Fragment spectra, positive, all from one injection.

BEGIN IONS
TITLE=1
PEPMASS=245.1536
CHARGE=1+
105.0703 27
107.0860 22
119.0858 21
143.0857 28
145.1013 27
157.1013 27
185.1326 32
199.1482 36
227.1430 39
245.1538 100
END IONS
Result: Composition C16H21O2+; not identified further. Estimated probability 1.00. Collision energy 27.5.
Annotated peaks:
  245.1538: C16H21O2+ (precursor)
  227.1430: C16H19O+ (loss of H2O)
  199.1482: C15H19+ (loss of CH2O2)
  185.1326: C14H17+ (loss of C2H4O2)
  157.1013: C12H13+ (loss of C4H8O2)
  145.1013: C11H13+
  143.0857: C11H11+
  119.0858: C9H11+
  107.0860: C8H11+
  105.0703: C8H9+

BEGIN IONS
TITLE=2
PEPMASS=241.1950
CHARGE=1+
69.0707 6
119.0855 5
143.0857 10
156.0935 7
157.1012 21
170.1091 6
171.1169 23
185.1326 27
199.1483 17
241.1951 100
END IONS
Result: Composition C18H25+; not identified further. Estimated probability 1.00. Collision energy 27.5.
Annotated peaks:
  241.1951: C18H25+ (precursor)
  199.1483: C15H19+ (loss of C3H6)
  185.1326: C14H17+ (loss of C4H8)
  171.1169: C13H15+ (loss of C5H10)
  170.1091: C13H14+•
  157.1012: C12H13+ (loss of C6H12)
  156.0935: C12H12+•
  143.0857: C11H11+ (loss of C7H14)
  119.0855: C9H11+
  69.0707: C5H9+

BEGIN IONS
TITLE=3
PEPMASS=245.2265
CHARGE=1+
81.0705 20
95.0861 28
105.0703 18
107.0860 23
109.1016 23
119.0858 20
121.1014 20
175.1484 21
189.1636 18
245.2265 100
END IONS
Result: Composition C18H29+; not identified further. Estimated probability 1.00. Collision energy 27.5.
Annotated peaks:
  245.2265: C18H29+ (precursor)
  189.1636: C14H21+ (loss of C4H8)
  175.1484: C13H19+ (loss of C5H10)
  121.1014: C9H13+
  119.0858: C9H11+
  109.1016: C8H13+
  107.0860: C8H11+
  105.0703: C8H9+
  95.0861: C7H11+
  81.0705: C6H9+

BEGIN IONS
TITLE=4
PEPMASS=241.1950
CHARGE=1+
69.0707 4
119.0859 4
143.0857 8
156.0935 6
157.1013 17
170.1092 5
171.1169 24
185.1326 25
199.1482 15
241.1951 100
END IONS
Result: Composition C18H25+; not identified further. Estimated probability 1.00. Collision energy 27.5.
Annotated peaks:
  241.1951: C18H25+ (precursor)
  199.1482: C15H19+ (loss of C3H6)
  185.1326: C14H17+ (loss of C4H8)
  171.1169: C13H15+ (loss of C5H10)
  170.1092: C13H14+•
  157.1013: C12H13+ (loss of C6H12)
  156.0935: C12H12+•
  143.0857: C11H11+ (loss of C7H14)
  119.0859: C9H11+
  69.0707: C5H9+

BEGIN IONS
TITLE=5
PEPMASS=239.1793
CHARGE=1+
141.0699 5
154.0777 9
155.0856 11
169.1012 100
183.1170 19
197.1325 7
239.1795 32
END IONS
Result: Composition C18H23+; not identified further. Estimated probability 0.99. Collision energy 27.5.
Annotated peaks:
  239.1795: C18H23+ (precursor)
  197.1325: C15H17+ (loss of C3H6)
  183.1170: C14H15+ (loss of C4H8)
  169.1012: C13H13+ (loss of C5H10)
  155.0856: C12H11+ (loss of C6H12)
  141.0699: C11H9+ (loss of C7H14)

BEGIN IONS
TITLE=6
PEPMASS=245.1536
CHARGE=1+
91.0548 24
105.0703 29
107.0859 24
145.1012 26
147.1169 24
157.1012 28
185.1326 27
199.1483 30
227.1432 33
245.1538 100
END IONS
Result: Composition C16H21O2+; not identified further. Estimated probability 1.00. Collision energy 27.5.
Annotated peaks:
  245.1538: C16H21O2+ (precursor)
  227.1432: C16H19O+ (loss of H2O)
  199.1483: C15H19+ (loss of CH2O2)
  185.1326: C14H17+ (loss of C2H4O2)
  157.1012: C12H13+ (loss of C4H8O2)
  147.1169: C11H15+ (loss of C5H6O2)
  145.1012: C11H13+
  107.0859: C8H11+
  105.0703: C8H9+
  91.0548: C7H7+

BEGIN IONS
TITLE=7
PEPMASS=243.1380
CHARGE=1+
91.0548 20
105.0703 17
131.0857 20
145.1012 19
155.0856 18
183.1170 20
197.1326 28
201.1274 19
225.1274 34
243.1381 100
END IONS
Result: Composition C16H19O2+; not identified further. Estimated probability 1.00. Collision energy 27.5.
Annotated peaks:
  243.1381: C16H19O2+ (precursor)
  225.1274: C16H17O+ (loss of H2O)
  201.1274: C14H17O+ (loss of C2H2O)
  197.1326: C15H17+ (loss of CH2O2)
  183.1170: C14H15+ (loss of C2H4O2)
  155.0856: C12H11+ (loss of C4H8O2)
  145.1012: C11H13+ (loss of C5H6O2)
  131.0857: C10H11+
  105.0703: C8H9+
  91.0548: C7H7+
Candidates, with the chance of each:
  C=C1CC2C(=C)C(=O)OC2C2OC2(C)CCC=C1C as [M+H-H2O]+: 7%
  C=C1C(=O)OC2C1CC(C)C(C)=C1CC3OC3(C)C12 as [M+H-H2O]+: 4%
  O=C1C=C2CCC3C(=C2CO1)C=CC1CCCC13 as [M+H]+: 3%
  something else: 86%

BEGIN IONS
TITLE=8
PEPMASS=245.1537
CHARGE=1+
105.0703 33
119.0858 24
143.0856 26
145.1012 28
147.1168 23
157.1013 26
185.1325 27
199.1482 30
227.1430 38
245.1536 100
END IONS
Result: Composition C16H21O2+; not identified further. Estimated probability 1.00. Collision energy 27.5.
Annotated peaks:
  245.1536: C16H21O2+ (precursor)
  227.1430: C16H19O+ (loss of H2O)
  199.1482: C15H19+ (loss of CH2O2)
  185.1325: C14H17+ (loss of C2H4O2)
  157.1013: C12H13+ (loss of C4H8O2)
  147.1168: C11H15+ (loss of C5H6O2)
  145.1012: C11H13+
  143.0856: C11H11+
  119.0858: C9H11+
  105.0703: C8H9+

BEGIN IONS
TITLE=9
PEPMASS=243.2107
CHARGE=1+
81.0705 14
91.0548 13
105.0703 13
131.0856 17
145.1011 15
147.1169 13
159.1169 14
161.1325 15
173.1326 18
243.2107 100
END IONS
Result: Composition C18H27+; not identified further. Estimated probability 1.00. Collision energy 27.5.
Annotated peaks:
  243.2107: C18H27+ (precursor)
  173.1326: C13H17+ (loss of C5H10)
  161.1325: C12H17+ (loss of C6H10)
  159.1169: C12H15+ (loss of C6H12)
  147.1169: C11H15+ (loss of C7H12)
  145.1011: C11H13+ (loss of C7H14)
  131.0856: C10H11+
  105.0703: C8H9+
  91.0548: C7H7+
  81.0705: C6H9+

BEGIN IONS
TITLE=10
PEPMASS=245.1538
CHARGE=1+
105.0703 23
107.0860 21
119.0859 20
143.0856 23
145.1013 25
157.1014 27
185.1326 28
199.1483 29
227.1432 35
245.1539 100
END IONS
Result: Composition C16H21O2+; not identified further. Estimated probability 1.00. Collision energy 27.5.
Annotated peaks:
  245.1539: C16H21O2+ (precursor)
  227.1432: C16H19O+ (loss of H2O)
  199.1483: C15H19+ (loss of CH2O2)
  185.1326: C14H17+ (loss of C2H4O2)
  157.1014: C12H13+ (loss of C4H8O2)
  145.1013: C11H13+
  143.0856: C11H11+
  119.0859: C9H11+
  107.0860: C8H11+
  105.0703: C8H9+

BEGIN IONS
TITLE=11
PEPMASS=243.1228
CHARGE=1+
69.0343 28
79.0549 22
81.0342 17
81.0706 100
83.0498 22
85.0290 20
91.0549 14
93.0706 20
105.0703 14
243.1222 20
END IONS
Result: Composition C12H19O5+; not identified further. Estimated probability 0.99. Collision energy 27.5.
Annotated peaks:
  243.1222: C12H19O5+ (precursor)
  105.0703: C8H9+
  93.0706: C7H9+
  91.0549: C7H7+
  85.0290: C4H5O2+
  83.0498: C5H7O+
  81.0706: C6H9+
  81.0342: C5H5O+
  79.0549: C6H7+
  69.0343: C4H5O+

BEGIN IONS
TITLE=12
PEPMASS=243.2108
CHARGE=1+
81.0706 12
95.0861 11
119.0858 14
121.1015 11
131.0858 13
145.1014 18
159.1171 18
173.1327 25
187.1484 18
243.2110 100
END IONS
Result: Composition C18H27+; not identified further. Estimated probability 1.00. Collision energy 27.5.
Annotated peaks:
  243.2110: C18H27+ (precursor)
  187.1484: C14H19+ (loss of C4H8)
  173.1327: C13H17+ (loss of C5H10)
  159.1171: C12H15+ (loss of C6H12)
  145.1014: C11H13+ (loss of C7H14)
  131.0858: C10H11+
  121.1015: C9H13+
  119.0858: C9H11+
  95.0861: C7H11+
  81.0706: C6H9+
Candidates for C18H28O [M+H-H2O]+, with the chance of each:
  CCC=CCC=CCC=CC=CC(O)CC=CCC (in silico): 4%
  CCC=CCC=CC=CC(O)CC=CCC=CCC (in silico): 3%
  CCC=CCC=CCC=CCC=CC=CC(O)CC (in silico): 3%
  something else: 90%

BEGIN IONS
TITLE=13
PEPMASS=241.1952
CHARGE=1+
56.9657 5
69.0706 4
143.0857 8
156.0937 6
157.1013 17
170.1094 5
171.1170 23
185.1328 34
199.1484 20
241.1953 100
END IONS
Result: Composition C18H25+; not identified further. Estimated probability 1.00. Collision energy 27.5.
Annotated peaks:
  241.1953: C18H25+ (precursor)
  199.1484: C15H19+ (loss of C3H6)
  185.1328: C14H17+ (loss of C4H8)
  171.1170: C13H15+ (loss of C5H10)
  170.1094: C13H14+•
  157.1013: C12H13+ (loss of C6H12)
  156.0937: C12H12+•
  143.0857: C11H11+ (loss of C7H14)
  69.0706: C5H9+

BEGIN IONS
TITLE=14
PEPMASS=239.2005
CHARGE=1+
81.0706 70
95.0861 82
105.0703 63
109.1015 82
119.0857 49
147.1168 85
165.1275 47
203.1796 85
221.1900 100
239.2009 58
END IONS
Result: Ion C15H27O2+, likely [M+H]+ of C15H26O2; structure open. Class: Prenol lipids. Estimated probability 0.94. Collision energy 27.5.
Annotated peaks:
  239.2009: C15H27O2+ (precursor)
  221.1900: C15H25O+ (loss of H2O)
  203.1796: C15H23+ (loss of 2 H2O)
  165.1275: C11H17O+ (loss of C4H10O)
  119.0857: C9H11+
  109.1015: C8H13+
  105.0703: C8H9+
  95.0861: C7H11+
  81.0706: C6H9+

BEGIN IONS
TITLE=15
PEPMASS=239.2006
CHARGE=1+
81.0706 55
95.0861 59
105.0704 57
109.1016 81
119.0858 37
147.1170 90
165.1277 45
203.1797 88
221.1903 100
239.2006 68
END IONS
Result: Ion C15H27O2+, likely [M+H]+ of C15H26O2; structure open. Class: Prenol lipids. Estimated probability 0.95. Collision energy 27.5.
Annotated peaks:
  239.2006: C15H27O2+ (precursor)
  221.1903: C15H25O+ (loss of H2O)
  203.1797: C15H23+ (loss of 2 H2O)
  165.1277: C11H17O+ (loss of C4H10O)
  119.0858: C9H11+
  109.1016: C8H13+
  105.0704: C8H9+
  95.0861: C7H11+
  81.0706: C6H9+

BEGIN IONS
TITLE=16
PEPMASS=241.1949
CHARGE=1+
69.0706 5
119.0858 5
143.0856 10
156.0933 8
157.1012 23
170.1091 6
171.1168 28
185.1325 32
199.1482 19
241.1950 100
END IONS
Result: Composition C18H25+; not identified further. Estimated probability 1.00. Collision energy 27.5.
Annotated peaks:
  241.1950: C18H25+ (precursor)
  199.1482: C15H19+ (loss of C3H6)
  185.1325: C14H17+ (loss of C4H8)
  171.1168: C13H15+ (loss of C5H10)
  170.1091: C13H14+•
  157.1012: C12H13+ (loss of C6H12)
  156.0933: C12H12+•
  143.0856: C11H11+ (loss of C7H14)
  119.0858: C9H11+
  69.0706: C5H9+

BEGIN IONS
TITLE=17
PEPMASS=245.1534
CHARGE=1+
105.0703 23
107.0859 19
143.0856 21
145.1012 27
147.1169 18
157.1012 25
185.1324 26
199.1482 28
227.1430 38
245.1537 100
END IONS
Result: Composition C16H21O2+; not identified further. Estimated probability 1.00. Collision energy 27.5.
Annotated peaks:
  245.1537: C16H21O2+ (precursor)
  227.1430: C16H19O+ (loss of H2O)
  199.1482: C15H19+ (loss of CH2O2)
  185.1324: C14H17+ (loss of C2H4O2)
  157.1012: C12H13+ (loss of C4H8O2)
  147.1169: C11H15+ (loss of C5H6O2)
  145.1012: C11H13+
  143.0856: C11H11+
  107.0859: C8H11+
  105.0703: C8H9+

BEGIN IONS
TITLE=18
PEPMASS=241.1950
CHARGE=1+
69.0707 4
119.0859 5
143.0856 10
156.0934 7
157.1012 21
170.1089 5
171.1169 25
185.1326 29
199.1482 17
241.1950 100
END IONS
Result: Composition C18H25+; not identified further. Estimated probability 1.00. Collision energy 27.5.
Annotated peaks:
  241.1950: C18H25+ (precursor)
  199.1482: C15H19+ (loss of C3H6)
  185.1326: C14H17+ (loss of C4H8)
  171.1169: C13H15+ (loss of C5H10)
  170.1089: C13H14+•
  157.1012: C12H13+ (loss of C6H12)
  156.0934: C12H12+•
  143.0856: C11H11+ (loss of C7H14)
  119.0859: C9H11+
  69.0707: C5H9+

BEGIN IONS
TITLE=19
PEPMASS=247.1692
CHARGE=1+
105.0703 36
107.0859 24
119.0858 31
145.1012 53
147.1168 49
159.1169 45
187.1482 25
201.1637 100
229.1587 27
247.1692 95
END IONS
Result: Ion C16H23O2+, likely [M+H]+ of C16H22O2; structure open. Estimated probability 0.77. Collision energy 27.5.
Annotated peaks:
  247.1692: C16H23O2+ (precursor)
  229.1587: C16H21O+ (loss of H2O)
  201.1637: C15H21+ (loss of CH2O2)
  187.1482: C14H19+ (loss of C2H4O2)
  159.1169: C12H15+ (loss of C4H8O2)
  147.1168: C11H15+
  145.1012: C11H13+
  119.0858: C9H11+
  107.0859: C8H11+
  105.0703: C8H9+

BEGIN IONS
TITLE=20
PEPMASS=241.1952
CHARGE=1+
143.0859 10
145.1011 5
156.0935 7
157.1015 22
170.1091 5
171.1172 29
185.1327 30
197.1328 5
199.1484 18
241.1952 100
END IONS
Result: Composition C18H25+; not identified further. Estimated probability 1.00. Collision energy 27.5.
Annotated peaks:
  241.1952: C18H25+ (precursor)
  199.1484: C15H19+ (loss of C3H6)
  197.1328: C15H17+ (loss of C3H8)
  185.1327: C14H17+ (loss of C4H8)
  171.1172: C13H15+ (loss of C5H10)
  170.1091: C13H14+•
  157.1015: C12H13+ (loss of C6H12)
  156.0935: C12H12+•
  145.1011: C11H13+ (loss of C7H12)
  143.0859: C11H11+ (loss of C7H14)

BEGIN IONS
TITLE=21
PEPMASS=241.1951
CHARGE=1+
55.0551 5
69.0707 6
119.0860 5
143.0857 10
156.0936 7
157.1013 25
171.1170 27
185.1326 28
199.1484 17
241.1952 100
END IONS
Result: Composition C18H25+; not identified further. Estimated probability 1.00. Collision energy 27.5.
Annotated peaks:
  241.1952: C18H25+ (precursor)
  199.1484: C15H19+ (loss of C3H6)
  185.1326: C14H17+ (loss of C4H8)
  171.1170: C13H15+ (loss of C5H10)
  157.1013: C12H13+ (loss of C6H12)
  156.0936: C12H12+•
  143.0857: C11H11+ (loss of C7H14)
  119.0860: C9H11+
  69.0707: C5H9+
  55.0551: C4H7+

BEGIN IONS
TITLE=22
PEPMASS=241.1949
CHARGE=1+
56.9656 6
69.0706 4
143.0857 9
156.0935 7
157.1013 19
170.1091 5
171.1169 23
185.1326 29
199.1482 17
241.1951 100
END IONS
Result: Composition C18H25+; not identified further. Estimated probability 1.00. Collision energy 27.5.
Annotated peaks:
  241.1951: C18H25+ (precursor)
  199.1482: C15H19+ (loss of C3H6)
  185.1326: C14H17+ (loss of C4H8)
  171.1169: C13H15+ (loss of C5H10)
  170.1091: C13H14+•
  157.1013: C12H13+ (loss of C6H12)
  156.0935: C12H12+•
  143.0857: C11H11+ (loss of C7H14)
  69.0706: C5H9+

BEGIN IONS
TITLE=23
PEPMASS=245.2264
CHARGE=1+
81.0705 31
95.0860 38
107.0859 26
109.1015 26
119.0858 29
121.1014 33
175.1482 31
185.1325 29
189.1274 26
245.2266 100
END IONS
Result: Composition C18H29+; not identified further. Estimated probability 1.00. Collision energy 27.5.
Annotated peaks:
  245.2266: C18H29+ (precursor)
  175.1482: C13H19+ (loss of C5H10)
  121.1014: C9H13+
  119.0858: C9H11+
  109.1015: C8H13+
  107.0859: C8H11+
  95.0860: C7H11+
  81.0705: C6H9+

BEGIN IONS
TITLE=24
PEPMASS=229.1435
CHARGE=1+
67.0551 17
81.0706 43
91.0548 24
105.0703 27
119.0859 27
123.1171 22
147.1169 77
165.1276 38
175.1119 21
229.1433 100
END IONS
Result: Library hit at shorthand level: FA 12:2;O2 | C12H20O4 | [M+H]+. Collision energy 27.5.
Annotated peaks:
  229.1433: C12H21O4+ (precursor)
  175.1119: C12H15O+ (loss of 3 H2O)
  165.1276: C11H17O+ (loss of CH2O2 + H2O)
  147.1169: C11H15+ (loss of CH6O4)
  123.1171: C9H15+
  119.0859: C9H11+
  105.0703: C8H9+
  91.0548: C7H7+
  81.0706: C6H9+
  67.0551: C5H7+

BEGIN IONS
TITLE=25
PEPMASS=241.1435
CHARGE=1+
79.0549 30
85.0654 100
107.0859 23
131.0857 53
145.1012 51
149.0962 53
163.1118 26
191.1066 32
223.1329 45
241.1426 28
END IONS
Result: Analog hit: 12-hydroxyjasmonic acid | O=C(O)CC1CCC(=O)C1CC=CCCO | [M+H]+ | delta +14.0157 | +CH2. So [M+H]+ of C13H20O4. Likely change: one more CH2 (methylated form or homolog). The formula is firmer than the structure. Collision energy 27.5.
Annotated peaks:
  241.1426: C13H21O4+ (precursor)
  223.1329: C13H19O3+ (loss of H2O)
  191.1066: C12H15O2+ (loss of CH6O2)
  163.1118: C11H15O+ (loss of C2H6O3)
  149.0962: C10H13O+ (loss of C3H8O3)
  145.1012: C11H13+ (loss of C2H8O4)
  131.0857: C10H11+
  107.0859: C8H11+
  85.0654: C5H9O+
  79.0549: C6H7+

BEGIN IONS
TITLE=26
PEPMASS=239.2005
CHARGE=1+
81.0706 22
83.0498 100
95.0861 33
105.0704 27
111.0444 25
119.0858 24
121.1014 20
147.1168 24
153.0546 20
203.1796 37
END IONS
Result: Composition C15H27O2+; not identified further. Estimated probability 1.00. Collision energy 27.5.
Annotated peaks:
  203.1796: C15H23+ (loss of 2 H2O)
  121.1014: C9H13+
  119.0858: C9H11+
  111.0444: C6H7O2+
  105.0704: C8H9+
  95.0861: C7H11+
  83.0498: C5H7O+
  81.0706: C6H9+

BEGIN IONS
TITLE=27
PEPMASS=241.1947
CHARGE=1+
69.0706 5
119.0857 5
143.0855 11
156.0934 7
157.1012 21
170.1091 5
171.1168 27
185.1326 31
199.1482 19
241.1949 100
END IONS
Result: Composition C18H25+; not identified further. Estimated probability 1.00. Collision energy 27.5.
Annotated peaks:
  241.1949: C18H25+ (precursor)
  199.1482: C15H19+ (loss of C3H6)
  185.1326: C14H17+ (loss of C4H8)
  171.1168: C13H15+ (loss of C5H10)
  170.1091: C13H14+•
  157.1012: C12H13+ (loss of C6H12)
  156.0934: C12H12+•
  143.0855: C11H11+ (loss of C7H14)
  119.0857: C9H11+
  69.0706: C5H9+

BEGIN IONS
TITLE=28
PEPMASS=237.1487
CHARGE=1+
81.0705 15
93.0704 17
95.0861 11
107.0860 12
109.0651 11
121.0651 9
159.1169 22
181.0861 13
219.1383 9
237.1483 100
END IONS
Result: Ion C14H21O3+, likely [M+H]+ of C14H20O3; structure open. Estimated probability 0.85. Collision energy 27.5.
Annotated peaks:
  237.1483: C14H21O3+ (precursor)
  219.1383: C14H19O2+ (loss of H2O)
  181.0861: C10H13O3+ (loss of C4H8)
  159.1169: C12H15+ (loss of C2H6O3)
  121.0651: C8H9O+
  109.0651: C7H9O+
  107.0860: C8H11+
  95.0861: C7H11+
  93.0704: C7H9+
  81.0705: C6H9+

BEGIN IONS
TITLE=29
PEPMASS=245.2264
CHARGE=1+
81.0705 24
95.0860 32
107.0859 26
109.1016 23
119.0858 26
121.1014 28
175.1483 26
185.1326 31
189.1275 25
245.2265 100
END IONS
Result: Composition C18H29+; not identified further. Estimated probability 1.00. Collision energy 27.5.
Annotated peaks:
  245.2265: C18H29+ (precursor)
  175.1483: C13H19+ (loss of C5H10)
  121.1014: C9H13+
  119.0858: C9H11+
  109.1016: C8H13+
  107.0859: C8H11+
  95.0860: C7H11+
  81.0705: C6H9+

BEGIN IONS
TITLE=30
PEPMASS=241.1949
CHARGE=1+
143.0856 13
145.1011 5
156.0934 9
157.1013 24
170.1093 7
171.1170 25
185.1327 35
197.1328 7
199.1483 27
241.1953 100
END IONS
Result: Composition C18H25+; not identified further. Estimated probability 1.00. Collision energy 27.5.
Annotated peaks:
  241.1953: C18H25+ (precursor)
  199.1483: C15H19+ (loss of C3H6)
  197.1328: C15H17+ (loss of C3H8)
  185.1327: C14H17+ (loss of C4H8)
  171.1170: C13H15+ (loss of C5H10)
  170.1093: C13H14+•
  157.1013: C12H13+ (loss of C6H12)
  156.0934: C12H12+•
  145.1011: C11H13+ (loss of C7H12)
  143.0856: C11H11+ (loss of C7H14)

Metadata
Organism listed for the study: Solidago canadensis
Mass spectrometer: Q Exactive
Study: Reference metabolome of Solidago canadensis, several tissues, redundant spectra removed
